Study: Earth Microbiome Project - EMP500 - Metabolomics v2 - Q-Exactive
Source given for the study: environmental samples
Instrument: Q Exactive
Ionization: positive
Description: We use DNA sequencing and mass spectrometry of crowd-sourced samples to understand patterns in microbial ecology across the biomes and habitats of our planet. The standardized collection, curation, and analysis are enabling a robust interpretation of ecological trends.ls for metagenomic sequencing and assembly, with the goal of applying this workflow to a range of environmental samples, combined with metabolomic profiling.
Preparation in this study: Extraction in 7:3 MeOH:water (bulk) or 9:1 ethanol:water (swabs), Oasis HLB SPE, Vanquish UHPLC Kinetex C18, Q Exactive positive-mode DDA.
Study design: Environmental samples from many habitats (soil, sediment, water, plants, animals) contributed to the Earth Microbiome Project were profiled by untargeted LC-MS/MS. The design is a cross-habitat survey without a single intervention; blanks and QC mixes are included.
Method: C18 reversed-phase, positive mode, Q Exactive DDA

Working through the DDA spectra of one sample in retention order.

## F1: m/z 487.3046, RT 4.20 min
81.070   28% "C6H9+"
93.070   29% "C7H9+"
95.086   41% "C7H11+"
105.070   24% "C8H9+"
107.086   48% "C8H11+"
109.101   31% "C8H13+"
119.086   42% "C9H11+"
121.101   38%
133.101   38%
135.080   26%
145.101   44%
147.117   32%
149.096   23% "C10H13O+"
159.117   40%
161.096   25% "C11H13O+"
163.112   25% "C11H15O+"
171.117   27% "C13H15+"
173.133   42%
189.128   27% "C13H17O+"
191.143   29% "C13H19O+"
469.295   39% "C29H41O5+ (loss of H2O)"
487.306   100% "precursor"
What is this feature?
Ion formula probably C29H43O6+. (p = 0.74)

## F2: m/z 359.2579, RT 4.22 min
81.070   16% "C6H9+"
93.070   19% "C7H9+"
95.086   27% "C7H11+"
97.065   15% "C6H9O+"
105.070   15% "C8H9+"
107.086   21% "C8H11+"
109.101   20% "C8H13+"
119.085   38% "C9H11+"
121.065   17% "C8H9O+"
121.101   22%
123.080   14%
133.101   17%
137.096   100% "C9H13O+"
145.101   18%
147.117   15%
159.117   19%
173.132   17%
187.148   20% "C14H19+"
199.148   29% "C15H19+"
323.237   31% "C23H31O+ (loss of 2 H2O)"
341.247   46% "C23H33O2+ (loss of H2O)"
359.259   38% "precursor"
Annotation?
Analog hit: Medrysone | CC(=O)C1CCC2C3CC(C)C4=CC(=O)CCC4(C)C3C(O)CC12C | [M+H]+ | delta +14.0157 | +CH2. Formula C23H34O3, [M+H]+. The link is tentative.

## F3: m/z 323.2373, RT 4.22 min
81.070   30% "C6H9+"
93.070   21% "C7H9+"
95.085   35% "C7H11+"
105.070   13% "C8H9+"
107.085   21% "C8H11+"
109.065   14% "C7H9O+"
109.101   21% "C8H13+"
119.085   19% "C9H11+"
121.101   20%
133.101   19%
135.080   15%
145.101   18%
147.117   14%
157.101   16%
159.117   15%
171.117   22% "C13H15+"
173.133   13%
185.132   14% "C14H17+"
197.132   16% "C15H17+"
199.148   55% "C15H19+"
305.225   22%
323.237   100% "precursor"
Which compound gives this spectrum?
Ion formula probably C23H31O+. (p = 0.74)
